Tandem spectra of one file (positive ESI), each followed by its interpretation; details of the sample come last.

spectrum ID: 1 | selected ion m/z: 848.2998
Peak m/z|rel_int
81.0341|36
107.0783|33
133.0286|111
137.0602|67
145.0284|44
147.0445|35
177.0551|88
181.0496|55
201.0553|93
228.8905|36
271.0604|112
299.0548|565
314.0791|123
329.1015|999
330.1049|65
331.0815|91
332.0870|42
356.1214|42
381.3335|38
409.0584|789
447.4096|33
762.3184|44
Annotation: Not annotated. Energy setting: 27.5.

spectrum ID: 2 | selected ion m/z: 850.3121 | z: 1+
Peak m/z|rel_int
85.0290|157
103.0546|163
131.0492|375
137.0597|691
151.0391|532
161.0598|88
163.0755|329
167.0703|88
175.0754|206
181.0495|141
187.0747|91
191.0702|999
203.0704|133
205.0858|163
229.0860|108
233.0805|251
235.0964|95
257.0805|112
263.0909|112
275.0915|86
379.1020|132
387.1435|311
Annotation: Fragment formulas: 191.0702 C11H11O3+, 151.0391 C8H7O3+, 137.0597 C8H9O2+. C40H52NO19+; most likely C40H48O19 as [M+NH4]+. No structure assigned. Energy setting: 27.5.

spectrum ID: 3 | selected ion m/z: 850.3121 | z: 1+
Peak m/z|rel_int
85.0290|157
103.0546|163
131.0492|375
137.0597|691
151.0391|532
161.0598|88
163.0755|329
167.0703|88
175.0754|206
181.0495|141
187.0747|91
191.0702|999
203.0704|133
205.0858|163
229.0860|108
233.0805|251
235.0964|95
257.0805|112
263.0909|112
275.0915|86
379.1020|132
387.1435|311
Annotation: Fragment formulas: 191.0702 C11H11O3+, 151.0391 C8H7O3+, 137.0597 C8H9O2+, 131.0492 C9H7O+. C40H52NO19+; most likely C40H48O19 as [M+NH4]+. No structure assigned. Energy setting: 27.5.

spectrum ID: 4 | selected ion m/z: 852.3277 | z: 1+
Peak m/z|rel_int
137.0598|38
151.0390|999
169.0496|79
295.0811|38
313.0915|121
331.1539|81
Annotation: Peaks explained: 331.1539 C19H23O5+, 313.0915 C14H17O8+, 169.0496 C8H9O4+, 151.0390 C8H7O3+. C40H54NO19+; most likely C40H50O19 as [M+NH4]+. No structure assigned. Class: Tannins. Energy setting: 27.5.

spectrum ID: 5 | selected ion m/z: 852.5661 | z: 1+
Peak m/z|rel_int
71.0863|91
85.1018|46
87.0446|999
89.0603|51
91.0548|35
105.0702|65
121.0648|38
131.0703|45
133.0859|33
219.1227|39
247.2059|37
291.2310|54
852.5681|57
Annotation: Assigned ions: 87.0446 C4H7O2+, 71.0863 C5H11+. C43H82NO15+; most likely C43H78O15 as [M+NH4]+. No structure assigned. Energy setting: 27.5.
Chance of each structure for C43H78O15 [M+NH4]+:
- CCCCCCCCCc1ccc(OCCOCCOCCOCCOCCOCCOCCOCCOCCOCCOCCOCCOCCOC(C)=O)cc1 (in silico), p=19%
- CCCCCCCCCc1ccc(OCCOCCOCCOCCOCCOCCOCCOCCOCCOCCOCCOCCOCCC(=O)OC)cc1, p=3%
- none of these, p=78%

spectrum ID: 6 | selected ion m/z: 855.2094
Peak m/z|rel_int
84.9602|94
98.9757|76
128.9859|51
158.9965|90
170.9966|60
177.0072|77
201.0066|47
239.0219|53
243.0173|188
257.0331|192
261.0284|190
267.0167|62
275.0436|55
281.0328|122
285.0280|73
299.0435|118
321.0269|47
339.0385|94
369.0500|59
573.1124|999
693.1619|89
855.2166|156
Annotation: No confident match or formula. Energy setting: 27.5.

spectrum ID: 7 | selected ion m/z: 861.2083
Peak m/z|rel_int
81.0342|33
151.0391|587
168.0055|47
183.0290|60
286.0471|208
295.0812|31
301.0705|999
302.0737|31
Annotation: Unknown. Energy setting: 27.5.

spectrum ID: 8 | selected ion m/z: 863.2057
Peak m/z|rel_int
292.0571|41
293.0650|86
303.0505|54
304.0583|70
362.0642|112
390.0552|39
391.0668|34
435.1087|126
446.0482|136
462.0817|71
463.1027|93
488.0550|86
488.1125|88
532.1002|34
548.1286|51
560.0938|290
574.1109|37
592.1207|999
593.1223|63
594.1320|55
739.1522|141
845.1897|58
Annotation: Not annotated. Energy setting: 27.5.

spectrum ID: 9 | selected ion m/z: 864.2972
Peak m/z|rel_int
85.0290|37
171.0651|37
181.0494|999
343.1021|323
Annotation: No annotation. Energy setting: 27.5.

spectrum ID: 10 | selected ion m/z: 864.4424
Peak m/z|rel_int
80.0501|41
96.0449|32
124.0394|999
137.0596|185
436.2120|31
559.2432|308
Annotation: Unknown. Energy setting: 27.5.

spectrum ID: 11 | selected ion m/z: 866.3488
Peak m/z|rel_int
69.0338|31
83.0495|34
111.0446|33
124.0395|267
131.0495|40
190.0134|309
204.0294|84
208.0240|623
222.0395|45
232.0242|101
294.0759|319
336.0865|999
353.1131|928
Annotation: Unassigned. Energy setting: 27.5.

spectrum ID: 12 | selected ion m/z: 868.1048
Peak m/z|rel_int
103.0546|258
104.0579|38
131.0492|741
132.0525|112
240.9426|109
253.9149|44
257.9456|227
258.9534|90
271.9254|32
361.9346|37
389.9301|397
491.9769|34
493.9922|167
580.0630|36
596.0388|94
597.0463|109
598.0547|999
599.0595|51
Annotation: Not annotated. Energy setting: 27.5.

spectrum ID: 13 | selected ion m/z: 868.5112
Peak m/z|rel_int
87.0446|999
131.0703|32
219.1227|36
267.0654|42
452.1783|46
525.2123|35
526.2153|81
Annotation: Unassigned. Energy setting: 27.5.

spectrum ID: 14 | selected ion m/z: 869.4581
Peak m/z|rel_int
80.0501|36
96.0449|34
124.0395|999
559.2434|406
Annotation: No confident match or formula. Energy setting: 27.5.

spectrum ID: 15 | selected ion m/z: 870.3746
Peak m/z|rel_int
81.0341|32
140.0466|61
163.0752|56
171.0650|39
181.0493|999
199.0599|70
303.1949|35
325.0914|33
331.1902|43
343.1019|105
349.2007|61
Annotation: Unassigned. Energy setting: 27.5.

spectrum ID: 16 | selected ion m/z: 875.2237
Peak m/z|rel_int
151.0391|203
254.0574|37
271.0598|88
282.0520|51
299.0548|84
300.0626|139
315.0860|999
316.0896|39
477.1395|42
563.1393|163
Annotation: No annotation. Energy setting: 27.5.

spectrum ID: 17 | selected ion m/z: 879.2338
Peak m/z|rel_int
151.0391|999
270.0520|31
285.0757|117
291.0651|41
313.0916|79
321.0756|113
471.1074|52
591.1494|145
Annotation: No confident match or formula. Energy setting: 27.5.

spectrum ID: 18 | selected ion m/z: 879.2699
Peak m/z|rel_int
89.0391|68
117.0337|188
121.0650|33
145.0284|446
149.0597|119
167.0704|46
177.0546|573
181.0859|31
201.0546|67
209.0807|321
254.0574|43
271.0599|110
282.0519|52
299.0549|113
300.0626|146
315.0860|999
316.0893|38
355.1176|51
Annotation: Unknown. Energy setting: 27.5.

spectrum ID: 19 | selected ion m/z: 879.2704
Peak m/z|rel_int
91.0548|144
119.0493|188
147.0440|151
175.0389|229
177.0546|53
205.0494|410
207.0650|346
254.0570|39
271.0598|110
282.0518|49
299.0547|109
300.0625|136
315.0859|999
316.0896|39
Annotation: Unassigned. Energy setting: 27.5.

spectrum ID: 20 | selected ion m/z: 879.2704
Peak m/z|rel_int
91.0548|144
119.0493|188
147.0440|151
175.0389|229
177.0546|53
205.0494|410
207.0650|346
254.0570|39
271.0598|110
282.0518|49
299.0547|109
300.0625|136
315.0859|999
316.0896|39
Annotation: Unassigned. Energy setting: 27.5.

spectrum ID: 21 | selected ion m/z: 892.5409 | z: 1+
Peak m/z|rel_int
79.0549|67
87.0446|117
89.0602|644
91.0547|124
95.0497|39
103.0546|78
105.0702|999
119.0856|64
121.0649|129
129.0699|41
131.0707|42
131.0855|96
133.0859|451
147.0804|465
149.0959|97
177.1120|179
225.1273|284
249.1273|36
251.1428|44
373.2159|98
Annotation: C48H78NO14+; most likely C48H74O14 as [M+NH4]+. No structure assigned. Class: Benzene and substituted derivatives. Energy setting: 27.5.
Chance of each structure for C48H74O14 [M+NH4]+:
- CC(c1ccccc1)c1ccc(OCCOCCOCCOCCOCCOCCOCCOCCOCCOCCOCCOCCOCCO)c(C(C)c2ccccc2)c1, p=30%
- none of these, p=70%

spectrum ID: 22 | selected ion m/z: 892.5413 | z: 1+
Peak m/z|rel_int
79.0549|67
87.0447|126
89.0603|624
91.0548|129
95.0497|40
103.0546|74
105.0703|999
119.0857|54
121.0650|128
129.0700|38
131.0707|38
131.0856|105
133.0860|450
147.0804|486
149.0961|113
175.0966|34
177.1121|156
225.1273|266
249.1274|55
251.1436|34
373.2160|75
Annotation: C48H78NO14+; most likely C48H74O14 as [M+NH4]+. No structure assigned. Class: Benzene and substituted derivatives. Energy setting: 27.5.
Chance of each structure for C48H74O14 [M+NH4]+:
- CC(c1ccccc1)c1ccc(OCCOCCOCCOCCOCCOCCOCCOCCOCCOCCOCCOCCOCCO)c(C(C)c2ccccc2)c1, p=30%
- none of these, p=70%

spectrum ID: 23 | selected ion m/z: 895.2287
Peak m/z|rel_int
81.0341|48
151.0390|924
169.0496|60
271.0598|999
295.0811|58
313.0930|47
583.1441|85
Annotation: No confident match or formula. Energy setting: 27.5.

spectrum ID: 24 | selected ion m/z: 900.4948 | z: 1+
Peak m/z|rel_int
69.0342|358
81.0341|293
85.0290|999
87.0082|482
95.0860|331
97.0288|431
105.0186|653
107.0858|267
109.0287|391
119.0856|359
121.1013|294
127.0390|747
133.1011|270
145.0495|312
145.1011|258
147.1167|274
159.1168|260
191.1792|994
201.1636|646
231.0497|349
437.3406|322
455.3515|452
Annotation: Peaks explained: 191.1792 C14H23+, 127.0390 C6H7O3+, 105.0186 C3H5O4+, 85.0290 C4H5O2+. C45H74NO17+; most likely C45H70O17 as [M+NH4]+. No structure assigned. Energy setting: 27.5.

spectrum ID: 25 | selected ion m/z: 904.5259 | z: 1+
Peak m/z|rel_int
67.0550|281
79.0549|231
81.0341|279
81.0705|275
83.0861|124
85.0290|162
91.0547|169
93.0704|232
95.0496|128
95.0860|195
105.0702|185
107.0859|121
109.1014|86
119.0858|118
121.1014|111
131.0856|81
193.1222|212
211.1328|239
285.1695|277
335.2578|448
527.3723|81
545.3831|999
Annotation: Fragments: 545.3831 C33H53O6+, 335.2578 C21H35O3+, 81.0341 C5H5O+, 67.0550 C5H7+. C45H78NO17+; most likely C45H74O17 as [M+NH4]+. No structure assigned. Energy setting: 27.5.

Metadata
Study organism: Scutellaria barbata
MS platform: Q Exactive
Data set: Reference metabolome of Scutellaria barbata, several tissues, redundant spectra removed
